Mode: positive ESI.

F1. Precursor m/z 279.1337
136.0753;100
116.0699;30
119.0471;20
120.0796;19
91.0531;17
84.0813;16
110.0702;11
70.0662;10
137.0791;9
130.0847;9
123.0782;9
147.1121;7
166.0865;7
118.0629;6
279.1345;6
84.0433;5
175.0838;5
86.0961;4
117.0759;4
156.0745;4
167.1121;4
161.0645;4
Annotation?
[M+H]+ of C14H18N2O4. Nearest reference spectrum tyrosyl-proline, NC(Cc1ccc(O)cc1)C(=O)N1CCCC1C(=O)O; the fit is partial, so an isomer is as likely. Class: Carboxylic acids and derivatives. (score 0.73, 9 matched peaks). Eluted at 3.1 min.
Assigned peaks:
84.0433 C4H6NO+
84.0813 C5H10N+
86.0961 C5H12N+
91.0531 C7H7+
116.0699 C5H10NO2+
120.0796 C8H10N+
136.0753 C8H10NO+
279.1345 precursor

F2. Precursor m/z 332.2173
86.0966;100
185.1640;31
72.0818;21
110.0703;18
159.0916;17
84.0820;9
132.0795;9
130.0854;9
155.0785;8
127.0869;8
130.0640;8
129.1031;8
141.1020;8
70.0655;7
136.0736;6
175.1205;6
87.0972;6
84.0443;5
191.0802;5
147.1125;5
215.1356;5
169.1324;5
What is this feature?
Ion C15H30N3O5+, likely [M+H]+ of C15H29N3O5; structure open. Confidence 0.95. Eluted at 3.2 min.
Assigned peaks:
70.0655 C4H8N+
84.0443 C4H6NO+
86.0966 C5H12N+
110.0703 C5H8N3+
127.0869 C6H11N2O+
130.0640 C9H8N+
130.0854 C6H12NO2+
132.0795 C9H10N+
141.1020 C7H13N2O+
147.1125 C6H15N2O2+
159.0916 C10H11N2+
169.1324 C9H17N2O+
185.1640 C10H21N2O+

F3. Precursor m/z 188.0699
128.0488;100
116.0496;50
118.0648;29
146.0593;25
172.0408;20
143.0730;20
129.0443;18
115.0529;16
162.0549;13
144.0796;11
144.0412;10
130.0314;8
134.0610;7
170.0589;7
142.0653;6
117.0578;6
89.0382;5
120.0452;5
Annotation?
The ion is C11H10NO2+. Confidence 1.00. Eluted at 3.2 min.
Assigned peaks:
89.0382 C7H5+
115.0529 C9H7+
116.0496 C8H6N+
118.0648 C8H8N+
128.0488 C9H6N+
142.0653 C10H8N+
143.0730 C10H9N+•
144.0796 C10H10N+
146.0593 C9H8NO+
162.0549 C9H8NO2+
170.0589 C11H8NO+

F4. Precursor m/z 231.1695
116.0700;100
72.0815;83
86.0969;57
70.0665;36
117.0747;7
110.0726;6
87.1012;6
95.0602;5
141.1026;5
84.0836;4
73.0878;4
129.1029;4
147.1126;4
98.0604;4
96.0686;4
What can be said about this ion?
Ion C11H23N2O3+, likely [M+H]+ of C11H22N2O3; structure open. Class: Carboxylic acids and derivatives. Confidence 0.97. Eluted at 3.3 min.
Assigned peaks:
72.0815 C4H10N+
86.0969 C5H12N+
95.0602 C5H7N2+
116.0700 C5H10NO2+
141.1026 C7H13N2O+
147.1126 C6H15N2O2+

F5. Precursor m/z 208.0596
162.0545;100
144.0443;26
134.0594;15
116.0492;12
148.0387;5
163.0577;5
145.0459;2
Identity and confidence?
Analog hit: 2-oxo-1,2,3,4-tetrahydroquinoline-4-carboxylic acid | O=C1CC(C(=O)O)c2ccccc2N1 | [M+H]+ | delta +15.9949 | +O. (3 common, 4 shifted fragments) Ion C10H10NO4+, neutral C10H9NO4. Suggests an extra oxygen (hydroxylated or oxidized form). The scaffold is a hypothesis. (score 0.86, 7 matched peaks). Eluted at 3.4 min.
Assigned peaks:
134.0594 C8H8NO+
144.0443 C9H6NO+
148.0387 C8H6NO2+
162.0545 C9H8NO2+

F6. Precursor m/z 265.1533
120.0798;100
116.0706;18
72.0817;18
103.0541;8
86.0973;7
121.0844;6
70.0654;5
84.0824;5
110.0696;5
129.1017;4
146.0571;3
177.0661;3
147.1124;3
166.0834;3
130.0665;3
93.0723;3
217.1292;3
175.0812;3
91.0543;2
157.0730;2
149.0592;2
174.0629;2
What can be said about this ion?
Ion C14H21N2O3+, likely [M+H]+ of C14H20N2O3; structure open. Class: Carboxylic acids and derivatives. Confidence 0.97. Eluted at 3.5 min.
Assigned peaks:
70.0654 C4H8N+
103.0541 C8H7+
116.0706 C5H10NO2+
120.0798 C8H10N+

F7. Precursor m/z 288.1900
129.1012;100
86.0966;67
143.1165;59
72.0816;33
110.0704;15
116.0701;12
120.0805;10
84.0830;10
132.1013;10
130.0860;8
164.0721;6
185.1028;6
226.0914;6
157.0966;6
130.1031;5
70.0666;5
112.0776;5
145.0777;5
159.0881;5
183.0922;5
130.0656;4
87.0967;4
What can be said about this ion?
Ion C13H26N3O4+, likely [M+H]+ of C13H25N3O4; structure open. Confidence 0.96. Eluted at 3.5 min.
Structure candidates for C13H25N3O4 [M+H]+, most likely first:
Gly-Ile-Val, CCC(C)C(NC(=O)CN)C(=O)NC(C(=O)O)C(C)C, p=0.07
Gly-Val-Ile, CCC(C)C(NC(=O)C(NC(=O)CN)C(C)C)C(=O)O, p=0.06
none of these, p=0.87
Assigned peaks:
86.0966 C5H12N+
110.0704 C5H8N3+
116.0701 C5H10NO2+
120.0805 C8H10N+
129.1012 C6H13N2O+
130.0656 C9H8N+
130.0860 C6H12NO2+
132.1013 C6H14NO2+
143.1165 C7H15N2O+
157.0966 C7H13N2O2+

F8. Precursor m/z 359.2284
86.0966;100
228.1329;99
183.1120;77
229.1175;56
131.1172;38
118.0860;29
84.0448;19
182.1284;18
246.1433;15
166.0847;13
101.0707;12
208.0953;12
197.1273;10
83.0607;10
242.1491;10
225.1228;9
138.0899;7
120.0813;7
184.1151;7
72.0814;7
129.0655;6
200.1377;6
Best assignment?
Ion C16H31N4O5+, likely [M+H]+ of C16H30N4O5; structure open. Class: Carboxylic acids and derivatives. Confidence 0.99. Eluted at 3.6 min.
Structure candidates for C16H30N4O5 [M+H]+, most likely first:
Ile-Gln-Val, CCC(C)C(N)C(=O)NC(CCC(N)=O)C(=O)NC(C(=O)O)C(C)C, p=0.19
Leu-Gln-Val, CC(C)CC(N)C(=O)NC(CCC(N)=O)C(=O)NC(C(=O)O)C(C)C, p=0.09
none of these, p=0.72
Assigned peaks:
72.0814 C4H10N+
83.0607 C4H7N2+
84.0448 C4H6NO+
86.0966 C5H12N+
101.0707 C4H9N2O+
118.0860 C5H12NO2+
120.0813 C8H10N+
129.0655 C5H9N2O2+
131.1172 C6H15N2O+
138.0899 C8H12NO+
166.0847 C9H12NO2+
182.1284 C9H16N3O+
183.1120 C9H15N2O2+
197.1273 C10H17N2O2+
200.1377 C9H18N3O2+
225.1228 C11H17N2O3+
228.1329 C10H18N3O3+
229.1175 C10H17N2O4+
242.1491 C11H20N3O3+
246.1433 C10H20N3O4+

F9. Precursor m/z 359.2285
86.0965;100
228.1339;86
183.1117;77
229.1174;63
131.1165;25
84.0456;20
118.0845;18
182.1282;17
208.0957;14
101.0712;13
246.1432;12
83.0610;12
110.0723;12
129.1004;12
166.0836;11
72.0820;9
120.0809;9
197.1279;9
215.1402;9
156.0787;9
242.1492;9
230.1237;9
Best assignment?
Ion C16H31N4O5+, likely [M+H]+ of C16H30N4O5; structure open. Class: Carboxylic acids and derivatives. Confidence 0.99. Eluted at 3.6 min.
Structure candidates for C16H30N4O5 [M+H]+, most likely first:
Ile-Gln-Val, CCC(C)C(N)C(=O)NC(CCC(N)=O)C(=O)NC(C(=O)O)C(C)C, p=0.19
Leu-Gln-Val, CC(C)CC(N)C(=O)NC(CCC(N)=O)C(=O)NC(C(=O)O)C(C)C, p=0.09
none of these, p=0.72
Assigned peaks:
83.0610 C4H7N2+
86.0965 C5H12N+
101.0712 C4H9N2O+
120.0809 C8H10N+
131.1165 C6H15N2O+
182.1282 C9H16N3O+
183.1117 C9H15N2O2+
197.1279 C10H17N2O2+
228.1339 C10H18N3O3+
229.1174 C10H17N2O4+
242.1492 C11H20N3O3+
246.1432 C10H20N3O4+

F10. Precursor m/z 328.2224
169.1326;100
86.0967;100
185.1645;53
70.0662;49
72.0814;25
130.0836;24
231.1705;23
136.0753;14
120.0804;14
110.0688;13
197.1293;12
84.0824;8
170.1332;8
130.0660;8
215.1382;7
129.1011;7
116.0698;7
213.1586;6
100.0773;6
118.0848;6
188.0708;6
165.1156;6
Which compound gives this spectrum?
Ion C16H30N3O4+, likely [M+H]+ of C16H29N3O4; structure open. Confidence 0.95. Eluted at 3.7 min.
Structure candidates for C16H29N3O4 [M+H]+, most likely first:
Pro-Val-Ile, CCC(C)C(NC(=O)C(NC(=O)C1CCCN1)C(C)C)C(=O)O, p=0.20
none of these, p=0.80
Assigned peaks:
72.0814 C4H10N+
86.0967 C5H12N+
116.0698 C5H10NO2+
118.0848 C5H12NO2+
120.0804 C8H10N+
129.1011 C6H13N2O+
136.0753 C8H10NO+
169.1326 C9H17N2O+
185.1645 C10H21N2O+
213.1586 C11H21N2O2+
215.1382 C10H19N2O3+
231.1705 C11H23N2O3+

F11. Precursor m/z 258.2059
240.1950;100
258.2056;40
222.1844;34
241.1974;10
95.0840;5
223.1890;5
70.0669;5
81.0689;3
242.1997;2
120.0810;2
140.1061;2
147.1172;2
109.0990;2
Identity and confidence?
Ion C14H28NO3+, likely [M+H]+ of C14H27NO3; structure open. Confidence 0.93. Eluted at 3.8 min.
Structure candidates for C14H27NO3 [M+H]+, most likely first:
CC1NC(CCCCCCCC(=O)O)CCC1O, p=0.21
none of these, p=0.79
Assigned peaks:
95.0840 C7H11+
222.1844 C14H24NO+
240.1950 C14H26NO2+
258.2056 precursor

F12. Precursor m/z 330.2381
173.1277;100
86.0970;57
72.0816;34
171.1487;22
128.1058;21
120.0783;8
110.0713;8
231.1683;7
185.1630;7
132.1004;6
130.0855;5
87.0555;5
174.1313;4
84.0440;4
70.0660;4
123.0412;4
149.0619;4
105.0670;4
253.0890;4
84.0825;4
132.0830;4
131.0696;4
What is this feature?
Ion C16H32N3O4+, likely [M+H]+ of C16H31N3O4; structure open. Confidence 0.96. Eluted at 3.8 min.
Structure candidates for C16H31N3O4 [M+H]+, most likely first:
Val-Val-Ile, CCC(C)C(NC(=O)C(NC(=O)C(N)C(C)C)C(C)C)C(=O)O, p=0.30
Val-Val-Leu, CC(C)CC(NC(=O)C(NC(=O)C(N)C(C)C)C(C)C)C(=O)O, p=0.09
none of these, p=0.61
Assigned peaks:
84.0440 C4H6NO+
86.0970 C5H12N+
87.0555 C3H7N2O+
110.0713 C5H8N3+
128.1058 C7H14NO+
130.0855 C6H12NO2+
132.1004 C6H14NO2+
171.1487 C9H19N2O+
173.1277 C8H17N2O2+
185.1630 C10H21N2O+
231.1683 C11H23N2O3+

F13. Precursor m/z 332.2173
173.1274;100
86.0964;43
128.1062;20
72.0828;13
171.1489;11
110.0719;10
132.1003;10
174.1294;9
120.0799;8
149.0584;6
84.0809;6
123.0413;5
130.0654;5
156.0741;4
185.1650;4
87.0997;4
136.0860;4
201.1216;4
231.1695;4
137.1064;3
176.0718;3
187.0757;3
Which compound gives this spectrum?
Ion C15H30N3O5+, likely [M+H]+ of C15H29N3O5; structure open. Class: Carboxylic acids and derivatives. Confidence 0.91. Eluted at 3.8 min.
Structure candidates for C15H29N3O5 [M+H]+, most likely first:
Ser-Ile-Ile, CCC(C)C(NC(=O)C(NC(=O)C(N)CO)C(C)CC)C(=O)O, p=0.16
Ser-Ile-Leu, CCC(C)C(NC(=O)C(N)CO)C(=O)NC(CC(C)C)C(=O)O, p=0.10
Ser-Leu-Leu, CC(C)CC(NC(=O)C(CC(C)C)NC(=O)C(N)CO)C(=O)O, p=0.04
Ser-Leu-Ile, CCC(C)C(NC(=O)C(CC(C)C)NC(=O)C(N)CO)C(=O)O, p=0.04
none of these, p=0.66
Assigned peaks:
84.0809 C5H10N+
86.0964 C5H12N+
120.0799 C8H10N+
128.1062 C7H14NO+
130.0654 C9H8N+
132.1003 C6H14NO2+
149.0584 C9H9O2+
171.1489 C9H19N2O+
173.1274 C8H17N2O2+
185.1650 C10H21N2O+

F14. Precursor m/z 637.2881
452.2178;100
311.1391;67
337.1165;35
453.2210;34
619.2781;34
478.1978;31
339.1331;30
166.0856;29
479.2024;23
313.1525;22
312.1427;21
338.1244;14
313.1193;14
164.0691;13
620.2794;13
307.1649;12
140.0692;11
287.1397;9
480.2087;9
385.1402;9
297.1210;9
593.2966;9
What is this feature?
Ion C33H41N4O9+, likely [M+H]+ of C33H40N4O9; structure open. Confidence 0.94. Eluted at 4.2 min.
Structure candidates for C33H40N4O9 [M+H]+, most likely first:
CC1=C(CCC(=O)O)C(=Cc2[nH]c(CC3NC(=O)C(C(O)CO)=C3C)c(C)c2CCC(=O)O)N=C1C=C1NC(=O)C(C)=C1CCO (in silico), p=0.06
Cc1c(C=O)[nH]c(Cc2[nH]c3c(c2C)C(=O)C(C(=O)O)C3c2[nH]c(CC3NC(=O)C(CO)C3C)c(C)c2CCC(=O)O)c1CCO (in silico), p=0.04
none of these, p=0.90
Assigned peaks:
140.0692 C7H10NO2+
164.0691 C9H10NO2+
166.0856 C9H12NO2+
297.1210 C17H17N2O3+
307.1649 C16H23N2O4+
311.1391 C18H19N2O3+
313.1525 C18H21N2O3+
337.1165 C19H17N2O4+
338.1244 C19H18N2O4+•
339.1331 C19H19N2O4+
593.2966 C32H41N4O7+

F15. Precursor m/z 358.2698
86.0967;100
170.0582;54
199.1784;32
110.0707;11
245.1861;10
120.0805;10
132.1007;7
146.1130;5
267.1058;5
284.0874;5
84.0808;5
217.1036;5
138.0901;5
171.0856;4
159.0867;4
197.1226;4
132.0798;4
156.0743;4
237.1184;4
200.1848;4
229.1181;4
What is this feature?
Ion C18H36N3O4+, likely [M+H]+ of C18H35N3O4; structure open. Confidence 0.94. Eluted at 4.3 min.
Structure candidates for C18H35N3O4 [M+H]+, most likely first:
Leu-leu-leu, CC(C)CC(N)C(=O)NC(CC(C)C)C(=O)NC(CC(C)C)C(=O)O, p=0.11
none of these, p=0.89
Assigned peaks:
84.0808 C5H10N+
86.0967 C5H12N+
110.0707 C5H8N3+
120.0805 C8H10N+
132.0798 C9H10N+
132.1007 C6H14NO2+
138.0901 C8H12NO+
170.0582 C11H8NO+
199.1784 C11H23N2O+
229.1181 C10H17N2O4+
245.1861 C12H25N2O3+

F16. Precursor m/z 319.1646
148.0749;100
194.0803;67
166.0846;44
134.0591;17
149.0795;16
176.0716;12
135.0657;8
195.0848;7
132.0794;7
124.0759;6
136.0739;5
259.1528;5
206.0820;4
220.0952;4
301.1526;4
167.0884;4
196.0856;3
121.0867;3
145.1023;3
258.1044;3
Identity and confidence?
Ion C17H23N2O4+, likely [M+H]+ of C17H22N2O4; structure open. Confidence 0.86. Eluted at 4.6 min.
Assigned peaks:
124.0759 C7H10NO+
132.0794 C9H10N+
134.0591 C8H8NO+
136.0739 C8H10NO+
148.0749 C9H10NO+
166.0846 C9H12NO2+
194.0803 C10H12NO3+
220.0952 C12H14NO3+

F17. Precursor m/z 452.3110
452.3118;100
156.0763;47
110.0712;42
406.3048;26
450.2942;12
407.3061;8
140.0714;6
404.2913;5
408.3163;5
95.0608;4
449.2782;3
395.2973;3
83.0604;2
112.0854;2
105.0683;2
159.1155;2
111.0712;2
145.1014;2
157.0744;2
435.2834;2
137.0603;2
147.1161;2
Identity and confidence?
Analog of *NC(Cc1ncc[nH]1)C(=O)O with * = one 18:2 acyl chain; mass difference +34.0055, +H2O2. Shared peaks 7, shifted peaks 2. Likely C24H41N3O5, observed as [M+H]+. The link is tentative. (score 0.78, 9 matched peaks). Eluted at 4.9 min.
Assigned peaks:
83.0604 C4H7N2+
95.0608 C5H7N2+
110.0712 C5H8N3+
112.0854 C5H10N3+
156.0763 C6H10N3O2+
157.0744 C10H9N2+
406.3048 C23H40N3O3+
452.3118 precursor

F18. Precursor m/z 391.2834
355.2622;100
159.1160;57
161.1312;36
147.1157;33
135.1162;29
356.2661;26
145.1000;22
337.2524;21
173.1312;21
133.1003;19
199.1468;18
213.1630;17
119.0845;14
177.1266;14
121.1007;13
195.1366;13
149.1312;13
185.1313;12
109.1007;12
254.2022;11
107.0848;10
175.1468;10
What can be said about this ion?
Ion C24H39O4+, likely [M+H]+ of C24H38O4; structure open. Class: Steroids and steroid derivatives. Confidence 0.81. Eluted at 5.4 min.
Structure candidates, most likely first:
CC(CCC(=O)O)C1CCC2C3CC(=O)C4CC(O)CCC4(C)C3CCC12C as [M+H]+, p=0.16
3beta,7beta-Dihydroxychol-5-en-24-oic Acid, CC(CCC(=O)O)C1CCC2C3C(O)C=C4CC(O)CCC4(C)C3CCC12C as [M+H]+, p=0.06
Muricholic acid, CC(CCC(=O)O)C1CCC2C3C(O)C(O)C4CC(O)CCC4(C)C3CCC12C as [M+H-H2O]+, p=0.04
12alpha-hydroxy-3-oxo-5beta-cholan-24-oate, CC(CCC(=O)O)C1CCC2C3CCC4CC(=O)CCC4(C)C3CC(O)C12C as [M+H]+, p=0.04
none of these, p=0.70
Assigned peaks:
107.0848 C8H11+
109.1007 C8H13+
119.0845 C9H11+
121.1007 C9H13+
133.1003 C10H13+
135.1162 C10H15+
145.1000 C11H13+
147.1157 C11H15+
149.1312 C11H17+
159.1160 C12H15+
161.1312 C12H17+
173.1312 C13H17+
175.1468 C13H19+
177.1266 C12H17O+
185.1313 C14H17+
195.1366 C12H19O2+
199.1468 C15H19+
213.1630 C16H21+
254.2022 C19H26+•
337.2524 C24H33O+
355.2622 C24H35O2+

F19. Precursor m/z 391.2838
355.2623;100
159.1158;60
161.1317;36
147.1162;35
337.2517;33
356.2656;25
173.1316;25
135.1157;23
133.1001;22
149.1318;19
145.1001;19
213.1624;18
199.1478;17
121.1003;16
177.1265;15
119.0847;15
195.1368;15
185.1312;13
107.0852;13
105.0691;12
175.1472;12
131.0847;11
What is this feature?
Ion C24H39O4+, likely [M+H]+ of C24H38O4; structure open. Class: Steroids and steroid derivatives. Confidence 0.81. Eluted at 5.4 min.
Structure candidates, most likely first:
CC(CCC(=O)O)C1CCC2C3CC(=O)C4CC(O)CCC4(C)C3CCC12C as [M+H]+, p=0.16
3beta,7beta-Dihydroxychol-5-en-24-oic Acid, CC(CCC(=O)O)C1CCC2C3C(O)C=C4CC(O)CCC4(C)C3CCC12C as [M+H]+, p=0.06
Muricholic acid, CC(CCC(=O)O)C1CCC2C3C(O)C(O)C4CC(O)CCC4(C)C3CCC12C as [M+H-H2O]+, p=0.04
12alpha-hydroxy-3-oxo-5beta-cholan-24-oate, CC(CCC(=O)O)C1CCC2C3CCC4CC(=O)CCC4(C)C3CC(O)C12C as [M+H]+, p=0.04
none of these, p=0.70
Assigned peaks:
105.0691 C8H9+
107.0852 C8H11+
119.0847 C9H11+
121.1003 C9H13+
131.0847 C10H11+
133.1001 C10H13+
135.1157 C10H15+
145.1001 C11H13+
147.1162 C11H15+
149.1318 C11H17+
159.1158 C12H15+
161.1317 C12H17+
173.1316 C13H17+
175.1472 C13H19+
177.1265 C12H17O+
185.1312 C14H17+
195.1368 C12H19O2+
199.1478 C15H19+
213.1624 C16H21+
337.2517 C24H33O+
355.2623 C24H35O2+

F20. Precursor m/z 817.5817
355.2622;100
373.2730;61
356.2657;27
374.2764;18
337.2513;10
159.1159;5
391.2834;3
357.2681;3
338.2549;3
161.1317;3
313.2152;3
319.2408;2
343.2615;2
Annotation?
The ion is C48H81O10+. Class: Steroids and steroid derivatives. Confidence 1.00. Eluted at 5.4 min.
Structure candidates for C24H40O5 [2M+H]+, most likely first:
cholic acid, CC(CCC(=O)O)C1CCC2C3C(O)CC4CC(O)CCC4(C)C3CC(O)C12C, p=0.30
none of these, p=0.70
Assigned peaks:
159.1159 C12H15+
337.2513 C24H33O+
355.2622 C24H35O2+
373.2730 C24H37O3+

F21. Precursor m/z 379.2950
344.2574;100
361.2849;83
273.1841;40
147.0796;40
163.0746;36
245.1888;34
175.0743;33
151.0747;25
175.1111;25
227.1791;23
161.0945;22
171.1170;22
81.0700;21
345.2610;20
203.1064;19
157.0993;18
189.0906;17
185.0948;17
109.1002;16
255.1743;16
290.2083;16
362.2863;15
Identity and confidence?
Ion C22H39N2O3+, likely [M+H]+ of C22H38N2O3; structure open. Confidence 0.77. Eluted at 5.4 min.
Assigned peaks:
81.0700 C6H9+
109.1002 C8H13+
147.0796 C10H11O+
151.0747 C9H11O2+
157.0993 C12H13+
161.0945 C11H13O+
163.0746 C10H11O2+
171.1170 C13H15+
175.0743 C11H11O2+
175.1111 C12H15O+
185.0948 C13H13O+
189.0906 C12H13O2+
203.1064 C13H15O2+
245.1888 C17H25O+
290.2083 C18H28NO2+
344.2574 C22H34NO2+
361.2849 C22H37N2O2+

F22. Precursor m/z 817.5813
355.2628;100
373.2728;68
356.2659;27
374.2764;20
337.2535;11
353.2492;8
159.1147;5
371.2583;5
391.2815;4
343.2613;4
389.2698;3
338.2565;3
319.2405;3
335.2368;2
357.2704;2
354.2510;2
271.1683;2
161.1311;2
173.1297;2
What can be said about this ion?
The ion is C48H81O10+. Class: Steroids and steroid derivatives. Confidence 1.00. Eluted at 5.5 min.
Structure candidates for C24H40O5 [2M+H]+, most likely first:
cholic acid, CC(CCC(=O)O)C1CCC2C3C(O)CC4CC(O)CCC4(C)C3CC(O)C12C, p=0.30
none of these, p=0.70
Assigned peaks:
355.2628 C24H35O2+
371.2583 C24H35O3+
373.2728 C24H37O3+

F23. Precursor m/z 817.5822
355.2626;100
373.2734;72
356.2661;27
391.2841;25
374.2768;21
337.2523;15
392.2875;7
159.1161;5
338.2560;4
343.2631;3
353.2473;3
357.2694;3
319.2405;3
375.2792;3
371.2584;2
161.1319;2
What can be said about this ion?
The ion is C48H81O10+. Class: Steroids and steroid derivatives. Confidence 1.00. Eluted at 5.6 min.
Structure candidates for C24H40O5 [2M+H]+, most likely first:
cholic acid, CC(CCC(=O)O)C1CCC2C3C(O)CC4CC(O)CCC4(C)C3CC(O)C12C, p=0.30
none of these, p=0.70
Assigned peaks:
159.1161 C12H15+
337.2523 C24H33O+
355.2626 C24H35O2+
373.2734 C24H37O3+
391.2841 C24H39O4+

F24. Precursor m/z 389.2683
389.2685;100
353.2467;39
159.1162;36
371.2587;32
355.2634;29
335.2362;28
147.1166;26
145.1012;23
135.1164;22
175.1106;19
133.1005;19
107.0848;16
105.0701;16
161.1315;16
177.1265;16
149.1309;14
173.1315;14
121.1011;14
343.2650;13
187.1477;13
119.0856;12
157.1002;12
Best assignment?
The ion is C24H37O4+. Class: Steroids and steroid derivatives. Confidence 1.00. Eluted at 5.7 min.
Assigned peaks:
105.0701 C8H9+
107.0848 C8H11+
119.0856 C9H11+
121.1011 C9H13+
133.1005 C10H13+
135.1164 C10H15+
145.1012 C11H13+
147.1166 C11H15+
149.1309 C11H17+
157.1002 C12H13+
159.1162 C12H15+
161.1315 C12H17+
173.1315 C13H17+
175.1106 C12H15O+
177.1265 C12H17O+
187.1477 C14H19+
335.2362 C24H31O+
353.2467 C24H33O2+
371.2587 C24H35O3+
389.2685 precursor

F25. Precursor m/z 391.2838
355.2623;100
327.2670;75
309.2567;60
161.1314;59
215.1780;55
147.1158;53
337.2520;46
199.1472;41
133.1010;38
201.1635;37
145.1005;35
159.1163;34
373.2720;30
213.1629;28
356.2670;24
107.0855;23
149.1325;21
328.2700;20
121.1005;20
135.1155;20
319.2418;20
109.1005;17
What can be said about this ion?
Level 2: 12-Ketolithocholic acid | C24H38O4 | [M+H]+ | O=C(O)CCC(C)C1CCC2C3CCC4CC(O)CCC4(C)C3CC(=O)C12C. Class: Lipids and lipid-like molecules > Steroids and steroid derivatives. Eluted at 6.0 min.
Assigned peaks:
107.0855 C8H11+
109.1005 C8H13+
121.1005 C9H13+
133.1010 C10H13+
135.1155 C10H15+
145.1005 C11H13+
147.1158 C11H15+
149.1325 C11H17+
159.1163 C12H15+
161.1314 C12H17+
199.1472 C15H19+
201.1635 C15H21+
213.1629 C16H21+
215.1780 C16H23+
309.2567 C23H33+
319.2418 C24H31+
327.2670 C23H35O+
337.2520 C24H33O+
355.2623 C24H35O2+
373.2720 C24H37O3+

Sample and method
Source: Mus musculus
MS platform: maXis
Preparation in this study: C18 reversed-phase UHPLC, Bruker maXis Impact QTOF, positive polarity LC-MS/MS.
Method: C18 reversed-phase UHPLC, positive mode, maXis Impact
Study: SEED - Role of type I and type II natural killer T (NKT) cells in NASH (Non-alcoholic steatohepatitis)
